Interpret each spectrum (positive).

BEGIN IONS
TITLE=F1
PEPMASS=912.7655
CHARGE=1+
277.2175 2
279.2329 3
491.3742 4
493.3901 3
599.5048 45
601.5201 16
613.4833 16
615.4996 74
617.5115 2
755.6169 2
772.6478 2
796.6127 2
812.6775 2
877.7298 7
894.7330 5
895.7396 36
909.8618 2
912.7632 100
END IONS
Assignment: Ion formula C57H102NO7+; adduct and structure open. Likely class: Glycerolipids. (p = 1.00). RT 9.1 min.
Peaks: 491.3742 C30H51O5+; 493.3901 C30H53O5+; 599.5048 C39H67O4+; 601.5201 C39H69O4+; 613.4833 C39H65O5+; 615.4996 C39H67O5+; 877.7298 C57H97O6+ (loss of H2O + NH3); 895.7396 C57H99O7+ (loss of NH3); 912.7632 C57H102NO7+ (precursor)

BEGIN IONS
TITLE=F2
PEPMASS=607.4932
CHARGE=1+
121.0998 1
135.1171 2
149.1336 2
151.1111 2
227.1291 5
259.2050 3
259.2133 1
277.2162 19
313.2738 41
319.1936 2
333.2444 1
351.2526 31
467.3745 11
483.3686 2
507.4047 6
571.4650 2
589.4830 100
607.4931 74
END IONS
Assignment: C37H67O6+; most likely C37H66O6 as [M+H]+. No structure assigned. Likely class: Glycerolipids. (p = 0.96). RT 5.8 min.
Peaks: 227.1291 C12H19O4+; 277.2162 C18H29O2+; 313.2738 C19H37O3+; 351.2526 C21H35O4+; 467.3745 C28H51O5+; 507.4047 C31H55O5+; 589.4830 C37H65O5+ (loss of H2O); 607.4931 C37H67O6+ (precursor)

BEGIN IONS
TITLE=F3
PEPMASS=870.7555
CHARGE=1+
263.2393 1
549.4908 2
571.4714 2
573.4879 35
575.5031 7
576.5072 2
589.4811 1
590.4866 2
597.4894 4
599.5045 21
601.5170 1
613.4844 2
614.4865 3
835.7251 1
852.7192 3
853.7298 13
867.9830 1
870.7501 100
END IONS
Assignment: [M+NH4]+ of TG 52:5, C55H96O6 (rule-based lipid annotation). Only the total of carbons and double bonds is known. RT 11.4 min.
Peaks: 549.4908 C35H65O4+; 571.4714 C37H63O4+; 573.4879 C37H65O4+; 575.5031 C37H67O4+; 597.4894 C39H65O4+; 599.5045 C39H67O4+; 613.4844 C39H65O5+; 853.7298 C55H97O6+ (loss of NH3); 870.7501 C55H100NO6+ (precursor)

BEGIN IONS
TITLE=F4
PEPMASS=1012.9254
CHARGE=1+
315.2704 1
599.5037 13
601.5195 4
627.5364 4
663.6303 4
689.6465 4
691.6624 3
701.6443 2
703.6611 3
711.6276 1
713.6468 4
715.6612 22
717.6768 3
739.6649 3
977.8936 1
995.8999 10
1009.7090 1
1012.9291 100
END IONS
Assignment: [M+NH4]+ of TG 62:4, C65H118O6 (rule-based lipid annotation). Only the total of carbons and double bonds is known. RT 11.5 min.
Peaks: 599.5037 C39H67O4+; 601.5195 C39H69O4+; 627.5364 C41H71O4+; 663.6303 C43H83O4+; 689.6465 C45H85O4+; 691.6624 C45H87O4+; 701.6443 C46H85O4+; 703.6611 C46H87O4+; 713.6468 C47H85O4+; 715.6612 C47H87O4+; 717.6768 C47H89O4+; 739.6649 C49H87O4+; 995.8999 C65H119O6+ (loss of NH3); 1012.9291 C65H122NO6+ (precursor)

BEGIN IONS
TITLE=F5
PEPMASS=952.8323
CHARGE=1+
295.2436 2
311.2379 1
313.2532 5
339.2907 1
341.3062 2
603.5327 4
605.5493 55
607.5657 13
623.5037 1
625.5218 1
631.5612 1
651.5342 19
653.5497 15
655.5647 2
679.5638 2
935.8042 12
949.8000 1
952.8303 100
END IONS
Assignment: [M+NH4]+ of TG 58:6, C61H106O6 (rule-based lipid annotation). RT 10.7 min.
Peaks: 313.2532 C22H33O+; 605.5493 C39H73O4+; 607.5657 C39H75O4+; 651.5342 C43H71O4+; 653.5497 C43H73O4+; 935.8042 C61H107O6+ (loss of NH3); 952.8303 C61H110NO6+ (precursor)

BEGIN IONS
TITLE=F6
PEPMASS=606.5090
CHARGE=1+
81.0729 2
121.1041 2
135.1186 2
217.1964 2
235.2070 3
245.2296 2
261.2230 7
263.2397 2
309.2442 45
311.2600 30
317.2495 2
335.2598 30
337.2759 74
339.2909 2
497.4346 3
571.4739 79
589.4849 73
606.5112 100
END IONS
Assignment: [M+NH4]+ of DG 34:4, C37H64O5 (rule-based lipid annotation). RT 6.7 min.
Peaks: 261.2230 C18H29O+; 309.2442 C19H33O3+; 311.2600 C19H35O3+; 335.2598 C21H35O3+; 337.2759 C21H37O3+; 571.4739 C37H63O4+ (loss of H2O + NH3); 589.4849 C37H65O5+ (loss of NH3); 606.5112 C37H68NO5+ (precursor)

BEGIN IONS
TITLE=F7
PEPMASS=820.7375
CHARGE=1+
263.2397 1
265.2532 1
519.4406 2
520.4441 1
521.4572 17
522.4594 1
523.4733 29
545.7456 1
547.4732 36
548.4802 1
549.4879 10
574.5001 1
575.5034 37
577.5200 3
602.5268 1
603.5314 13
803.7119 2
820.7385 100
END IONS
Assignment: Lipid: TG 48:2 (C51H94O6, [M+NH4]+). Sum composition; the individual chains are not resolved. RT 11.2 min.
Peaks: 519.4406 C33H59O4+; 521.4572 C33H61O4+; 523.4733 C33H63O4+; 547.4732 C35H63O4+; 549.4879 C35H65O4+; 575.5034 C37H67O4+; 577.5200 C37H69O4+; 803.7119 C51H95O6+ (loss of NH3); 820.7385 C51H98NO6+ (precursor)

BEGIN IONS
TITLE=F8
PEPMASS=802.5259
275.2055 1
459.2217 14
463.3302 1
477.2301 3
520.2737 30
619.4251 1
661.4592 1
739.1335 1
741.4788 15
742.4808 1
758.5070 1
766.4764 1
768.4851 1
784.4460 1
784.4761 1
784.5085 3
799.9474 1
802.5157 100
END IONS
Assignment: Not annotated. RT 2.6 min.

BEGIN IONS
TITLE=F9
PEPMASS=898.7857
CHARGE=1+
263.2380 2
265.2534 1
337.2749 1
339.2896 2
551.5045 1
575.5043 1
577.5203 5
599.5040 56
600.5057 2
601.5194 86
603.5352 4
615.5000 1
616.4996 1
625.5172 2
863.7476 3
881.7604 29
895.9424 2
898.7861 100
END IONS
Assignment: [M+NH4]+ of TG 54:5, C57H100O6 (rule-based lipid annotation). RT 11.0 min.
Peaks: 577.5203 C37H69O4+; 599.5040 C39H67O4+; 601.5194 C39H69O4+; 603.5352 C39H71O4+; 881.7604 C57H101O6+ (loss of NH3); 898.7861 C57H104NO6+ (precursor)

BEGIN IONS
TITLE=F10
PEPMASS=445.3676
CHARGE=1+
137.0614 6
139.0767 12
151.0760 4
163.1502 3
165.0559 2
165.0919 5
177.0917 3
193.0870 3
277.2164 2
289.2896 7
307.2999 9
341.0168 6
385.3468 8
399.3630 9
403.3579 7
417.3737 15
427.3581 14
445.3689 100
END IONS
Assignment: Ion formula C29H49O3+; adduct and structure open. (p = 0.98). RT 10.9 min.
Peaks: 139.0767 C8H11O2+; 151.0760 C9H11O2+; 165.0559 C9H9O3+; 165.0919 C10H13O2+; 177.0917 C11H13O2+; 193.0870 C11H13O3+; 277.2164 C18H29O2+; 289.2896 C21H37+; 307.2999 C21H39O+; 385.3468 C27H45O+ (loss of C2H4O2); 399.3630 C28H47O+ (loss of CH2O2); 403.3579 C27H47O2+ (loss of C2H2O); 417.3737 C28H49O2+ (loss of CO); 427.3581 C29H47O2+ (loss of H2O); 445.3689 C29H49O3+ (precursor)

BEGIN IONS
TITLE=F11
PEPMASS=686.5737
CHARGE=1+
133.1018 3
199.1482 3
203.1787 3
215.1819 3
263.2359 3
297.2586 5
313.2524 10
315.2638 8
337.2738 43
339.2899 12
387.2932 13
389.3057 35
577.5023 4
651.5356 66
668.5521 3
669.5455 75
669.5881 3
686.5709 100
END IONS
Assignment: Lipid: DG 40:6 (C43H72O5, [M+NH4]+). RT 7.7 min.
Peaks: 297.2586 C22H33+; 313.2524 C22H33O+; 337.2738 C21H37O3+; 339.2899 C21H39O3+; 389.3057 C25H41O3+; 577.5023 C40H65O2+; 651.5356 C43H71O4+ (loss of H2O + NH3); 669.5455 C43H73O5+ (loss of NH3); 686.5709 C43H76NO5+ (precursor)

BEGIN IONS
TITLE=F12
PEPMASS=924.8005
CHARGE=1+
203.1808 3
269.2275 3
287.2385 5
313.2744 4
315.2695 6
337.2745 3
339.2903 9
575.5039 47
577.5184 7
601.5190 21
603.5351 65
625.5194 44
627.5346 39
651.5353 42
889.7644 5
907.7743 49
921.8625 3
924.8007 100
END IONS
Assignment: [M+NH4]+ of TG 56:6, C59H102O6 (rule-based lipid annotation). Sum composition; the individual chains are not resolved. RT 10.3 min.
Peaks: 203.1808 C15H23+; 269.2275 C20H29+; 287.2385 C20H31O+; 313.2744 C19H37O3+; 315.2695 C22H35O+; 337.2745 C21H37O3+; 339.2903 C21H39O3+; 575.5039 C37H67O4+; 577.5184 C37H69O4+; 601.5190 C39H69O4+; 603.5351 C39H71O4+; 625.5194 C41H69O4+; 627.5346 C41H71O4+; 651.5353 C43H71O4+; 889.7644 C59H101O5+ (loss of H2O + NH3); 907.7743 C59H103O6+ (loss of NH3); 924.8007 C59H106NO6+ (precursor)

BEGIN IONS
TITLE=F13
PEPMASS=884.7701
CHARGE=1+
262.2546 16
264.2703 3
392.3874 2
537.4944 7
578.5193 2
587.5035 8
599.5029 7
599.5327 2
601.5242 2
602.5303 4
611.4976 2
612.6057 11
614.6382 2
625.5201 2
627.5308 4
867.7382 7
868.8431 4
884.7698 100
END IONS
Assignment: Ion formula C56H102NO6+; adduct and structure open. Likely class: Glycerolipids. (p = 0.99). RT 10.3 min.
Peaks: 262.2546 C18H32N+; 264.2703 C18H34N+; 537.4944 C37H63NO+•; 587.5035 C38H67O4+; 599.5029 C39H67O4+; 601.5242 C39H69O4+; 602.5303 C39H70O4+•; 625.5201 C41H69O4+; 884.7698 C56H102NO6+ (precursor)

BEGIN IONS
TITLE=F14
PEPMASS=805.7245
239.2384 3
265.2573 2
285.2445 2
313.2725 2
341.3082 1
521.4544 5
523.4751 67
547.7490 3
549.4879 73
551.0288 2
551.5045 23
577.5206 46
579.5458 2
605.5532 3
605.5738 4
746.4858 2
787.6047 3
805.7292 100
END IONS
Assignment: Not annotated. RT 10.3 min.

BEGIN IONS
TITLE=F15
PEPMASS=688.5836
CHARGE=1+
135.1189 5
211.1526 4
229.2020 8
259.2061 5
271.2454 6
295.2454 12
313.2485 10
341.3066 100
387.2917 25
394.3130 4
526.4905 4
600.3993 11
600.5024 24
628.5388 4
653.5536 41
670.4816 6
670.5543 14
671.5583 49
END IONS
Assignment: The ion is best explained as C43H78NO5+. RT 8.3 min.
Peaks: 259.2061 C18H27O+; 341.3066 C21H41O3+; 387.2917 C25H39O3+; 600.5024 C38H66NO4+ (loss of C5H12O); 653.5536 C43H73O4+ (loss of H2O + NH3); 670.5543 C43H74O5+•

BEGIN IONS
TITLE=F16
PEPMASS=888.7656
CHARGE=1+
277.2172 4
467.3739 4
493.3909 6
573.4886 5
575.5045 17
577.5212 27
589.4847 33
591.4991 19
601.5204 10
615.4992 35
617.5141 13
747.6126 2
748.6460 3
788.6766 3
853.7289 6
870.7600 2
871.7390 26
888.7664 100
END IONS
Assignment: Ion formula C55H102NO7+; adduct and structure open. Likely class: Glycerolipids. (p = 1.00). RT 9.2 min.
Peaks: 277.2172 C18H29O2+; 467.3739 C28H51O5+; 493.3909 C30H53O5+; 573.4886 C37H65O4+; 575.5045 C37H67O4+; 577.5212 C37H69O4+; 589.4847 C37H65O5+; 591.4991 C37H67O5+; 601.5204 C39H69O4+; 615.4992 C39H67O5+; 617.5141 C39H69O5+; 747.6126 C46H83O7+; 748.6460 C46H86NO6+; 788.6766 C49H90NO6+; 853.7289 C55H97O6+ (loss of H2O + NH3); 870.7600 C55H100NO6+ (loss of H2O); 871.7390 C55H99O7+ (loss of NH3); 888.7664 C55H102NO7+ (precursor)

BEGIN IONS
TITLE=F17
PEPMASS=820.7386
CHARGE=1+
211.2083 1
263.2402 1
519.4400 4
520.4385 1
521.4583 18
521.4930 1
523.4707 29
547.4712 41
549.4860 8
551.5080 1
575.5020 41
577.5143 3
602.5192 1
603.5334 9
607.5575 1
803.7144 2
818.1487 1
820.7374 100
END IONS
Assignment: Level 3: TG 48:2 | C51H94O6 | [M+NH4]+. RT 11.0 min.
Peaks: 519.4400 C33H59O4+; 521.4583 C33H61O4+; 523.4707 C33H63O4+; 547.4712 C35H63O4+; 575.5020 C37H67O4+; 603.5334 C39H71O4+; 803.7144 C51H95O6+ (loss of NH3); 820.7374 C51H98NO6+ (precursor)

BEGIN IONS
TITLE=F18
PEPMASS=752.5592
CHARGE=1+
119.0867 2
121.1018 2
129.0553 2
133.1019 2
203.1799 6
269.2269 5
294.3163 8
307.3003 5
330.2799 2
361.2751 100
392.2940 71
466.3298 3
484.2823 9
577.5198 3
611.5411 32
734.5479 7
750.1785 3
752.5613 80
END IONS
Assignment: [M+H]+ of PE O-38:5, C43H78NO7P. (p = 0.99). RT 7.3 min.
Peaks: 203.1799 C15H23+; 269.2269 C20H29+; 294.3163 C20H40N+; 307.3003 C21H39O+; 361.2751 C23H37O3+; 484.2823 C25H43NO6P+; 611.5411 C41H71O3+; 734.5479 C43H77NO6P+ (loss of H2O); 752.5613 C43H79NO7P+ (precursor)

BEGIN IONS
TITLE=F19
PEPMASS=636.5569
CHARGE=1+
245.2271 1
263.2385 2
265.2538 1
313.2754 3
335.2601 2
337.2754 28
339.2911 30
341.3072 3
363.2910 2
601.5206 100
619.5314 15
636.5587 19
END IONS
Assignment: [M+NH4]+ of DG 18:1_18:2, C39H70O5 (rule-based lipid annotation). Double-bond positions are not determined. RT 7.8 min.
Peaks: 337.2754 C21H37O3+; 339.2911 C21H39O3+; 601.5206 C39H69O4+ (loss of H2O + NH3); 619.5314 C39H71O5+ (loss of NH3); 636.5587 C39H74NO5+ (precursor)

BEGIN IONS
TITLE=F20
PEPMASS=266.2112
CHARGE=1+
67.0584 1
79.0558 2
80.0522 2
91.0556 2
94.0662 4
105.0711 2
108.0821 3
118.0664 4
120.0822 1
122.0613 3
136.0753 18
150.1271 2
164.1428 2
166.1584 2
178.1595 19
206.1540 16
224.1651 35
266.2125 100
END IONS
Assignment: Ion formula C16H28NO2+; adduct and structure open. (p = 0.94). RT 0.8 min.
Peaks: 94.0662 C6H8N+; 105.0711 C8H9+; 108.0821 C7H10N+; 118.0664 C8H8N+; 122.0613 C7H8NO+; 136.0753 C8H10NO+; 178.1595 C12H20N+ (loss of C4H8O2); 206.1540 C13H20NO+ (loss of C3H8O); 224.1651 C13H22NO2+ (loss of C3H6); 266.2125 C16H28NO2+ (precursor)

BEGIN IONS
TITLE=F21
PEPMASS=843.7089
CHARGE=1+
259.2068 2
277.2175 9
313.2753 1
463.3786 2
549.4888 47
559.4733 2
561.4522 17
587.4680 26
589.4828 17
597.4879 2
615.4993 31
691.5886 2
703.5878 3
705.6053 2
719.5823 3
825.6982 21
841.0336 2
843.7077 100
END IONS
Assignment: Ion formula C53H95O7+; adduct and structure open. This ion alone may not settle the call. (p = 0.93). RT 8.9 min.
Peaks: 277.2175 C18H29O2+; 549.4888 C35H65O4+; 561.4522 C35H61O5+; 587.4680 C37H63O5+; 589.4828 C37H65O5+; 615.4993 C39H67O5+; 691.5886 C43H79O6+; 703.5878 C44H79O6+; 719.5823 C44H79O7+; 825.6982 C53H93O6+ (loss of H2O); 843.7077 C53H95O7+ (precursor)

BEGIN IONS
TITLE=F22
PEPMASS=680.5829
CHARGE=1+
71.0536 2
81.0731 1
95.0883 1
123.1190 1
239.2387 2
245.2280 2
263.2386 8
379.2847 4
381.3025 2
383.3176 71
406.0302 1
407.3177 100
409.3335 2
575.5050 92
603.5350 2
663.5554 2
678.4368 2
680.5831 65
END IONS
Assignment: C41H78NO6+; most likely C41H74O6 as [M+NH4]+. No structure assigned. Likely class: Glycerolipids. (p = 1.00). RT 8.5 min.
Peaks: 263.2386 C18H31O+; 383.3176 C23H43O4+; 407.3177 C25H43O4+; 575.5050 C37H67O4+; 680.5831 C41H78NO6+ (precursor)

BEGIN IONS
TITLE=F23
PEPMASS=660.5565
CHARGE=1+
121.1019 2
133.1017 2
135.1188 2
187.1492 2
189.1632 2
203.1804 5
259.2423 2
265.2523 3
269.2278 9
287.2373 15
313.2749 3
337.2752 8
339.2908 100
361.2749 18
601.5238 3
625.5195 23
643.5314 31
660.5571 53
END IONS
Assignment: Head-group and chain ions give diacylglycerol: DG 18:1_20:4, C41H70O5, [M+NH4]+. RT 7.6 min.
Peaks: 203.1804 C15H23+; 269.2278 C20H29+; 287.2373 C20H31O+; 337.2752 C21H37O3+; 339.2908 C21H39O3+; 361.2749 C23H37O3+; 625.5195 C41H69O4+ (loss of H2O + NH3); 643.5314 C41H71O5+ (loss of NH3); 660.5571 C41H74NO5+ (precursor)

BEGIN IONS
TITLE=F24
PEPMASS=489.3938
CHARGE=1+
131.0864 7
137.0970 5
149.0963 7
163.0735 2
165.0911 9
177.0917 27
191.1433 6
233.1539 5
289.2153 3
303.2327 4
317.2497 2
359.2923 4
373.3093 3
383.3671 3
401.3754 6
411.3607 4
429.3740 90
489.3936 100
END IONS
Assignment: Ion formula C31H53O4+; adduct and structure open. (p = 0.98). RT 5.7 min.
Peaks: 131.0864 C10H11+; 137.0970 C9H13O+; 149.0963 C10H13O+; 165.0911 C10H13O2+; 177.0917 C11H13O2+; 191.1433 C13H19O+; 233.1539 C15H21O2+; 303.2327 C20H31O2+; 429.3740 C29H49O2+ (loss of C2H4O2); 489.3936 C31H53O4+ (precursor)

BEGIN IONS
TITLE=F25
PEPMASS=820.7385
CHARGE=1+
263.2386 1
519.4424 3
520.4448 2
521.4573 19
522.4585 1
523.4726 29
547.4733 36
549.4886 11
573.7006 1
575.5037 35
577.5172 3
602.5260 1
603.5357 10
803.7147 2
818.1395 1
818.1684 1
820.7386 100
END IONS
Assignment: [M+NH4]+ of TG 48:2, C51H94O6 (rule-based lipid annotation). RT 11.5 min.
Peaks: 519.4424 C33H59O4+; 521.4573 C33H61O4+; 523.4726 C33H63O4+; 547.4733 C35H63O4+; 549.4886 C35H65O4+; 575.5037 C37H67O4+; 603.5357 C39H71O4+; 803.7147 C51H95O6+ (loss of NH3); 820.7386 C51H98NO6+ (precursor)

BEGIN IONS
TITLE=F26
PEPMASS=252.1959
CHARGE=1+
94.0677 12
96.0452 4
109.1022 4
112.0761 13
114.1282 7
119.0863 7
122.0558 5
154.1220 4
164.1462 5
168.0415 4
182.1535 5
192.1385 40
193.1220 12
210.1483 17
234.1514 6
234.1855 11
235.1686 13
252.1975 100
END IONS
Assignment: Ion formula C15H26NO2+; adduct and structure open. (p = 0.97). RT 0.9 min.
Peaks: 96.0452 C5H6NO+; 109.1022 C8H13+; 112.0761 C6H10NO+; 114.1282 C7H16N+; 119.0863 C9H11+; 182.1535 C11H20NO+ (loss of C4H6O); 192.1385 C12H18NO+ (loss of C3H8O); 193.1220 C12H17O2+ (loss of C3H9N); 210.1483 C12H20NO2+ (loss of C3H6); 234.1855 C15H24NO+ (loss of H2O); 252.1975 C15H26NO2+ (precursor)

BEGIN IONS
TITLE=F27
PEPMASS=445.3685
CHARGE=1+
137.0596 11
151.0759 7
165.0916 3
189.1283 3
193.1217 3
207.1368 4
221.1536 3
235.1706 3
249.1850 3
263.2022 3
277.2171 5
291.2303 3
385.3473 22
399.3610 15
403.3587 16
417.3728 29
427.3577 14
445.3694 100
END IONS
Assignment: Ion formula C29H49O3+; adduct and structure open. Likely class: Prenol lipids. (p = 0.97). RT 5.2 min.
Peaks: 137.0596 C8H9O2+; 151.0759 C9H11O2+; 165.0916 C10H13O2+; 189.1283 C13H17O+; 221.1536 C14H21O2+; 235.1706 C15H23O2+; 249.1850 C16H25O2+; 263.2022 C17H27O2+; 277.2171 C18H29O2+; 385.3473 C27H45O+ (loss of C2H4O2); 399.3610 C28H47O+ (loss of CH2O2); 403.3587 C27H47O2+ (loss of C2H2O); 417.3728 C28H49O2+ (loss of CO); 427.3577 C29H47O2+ (loss of H2O); 445.3694 C29H49O3+ (precursor)

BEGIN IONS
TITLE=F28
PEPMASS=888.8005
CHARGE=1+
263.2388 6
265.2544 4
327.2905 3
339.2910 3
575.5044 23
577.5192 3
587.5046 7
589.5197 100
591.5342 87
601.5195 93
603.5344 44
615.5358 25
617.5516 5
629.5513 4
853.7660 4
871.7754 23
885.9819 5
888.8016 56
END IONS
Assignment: triacylglycerol; TG 53:3; C56H102O6; [M+NH4]+. RT 10.5 min.
Peaks: 263.2388 C18H31O+; 265.2544 C18H33O+; 575.5044 C37H67O4+; 587.5046 C38H67O4+; 589.5197 C38H69O4+; 591.5342 C38H71O4+; 601.5195 C39H69O4+; 603.5344 C39H71O4+; 615.5358 C40H71O4+; 617.5516 C40H73O4+; 871.7754 C56H103O6+ (loss of NH3); 888.8016 C56H106NO6+ (precursor)

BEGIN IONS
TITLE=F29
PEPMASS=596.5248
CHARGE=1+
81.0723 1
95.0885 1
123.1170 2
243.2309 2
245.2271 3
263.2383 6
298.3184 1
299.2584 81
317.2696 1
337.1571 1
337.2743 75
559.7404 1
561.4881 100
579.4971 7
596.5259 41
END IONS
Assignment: [M+NH4]+ of DG 15:0_18:2, C36H66O5 (rule-based lipid annotation). RT 7.2 min.
Peaks: 263.2383 C18H31O+; 299.2584 C18H35O3+; 337.2743 C21H37O3+; 561.4881 C36H65O4+ (loss of H2O + NH3); 579.4971 C36H67O5+ (loss of NH3); 596.5259 C36H70NO5+ (precursor)

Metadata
Source given for the study: Homo sapiens/Rattus norvegicus
Method: QTOF positive mode
Study: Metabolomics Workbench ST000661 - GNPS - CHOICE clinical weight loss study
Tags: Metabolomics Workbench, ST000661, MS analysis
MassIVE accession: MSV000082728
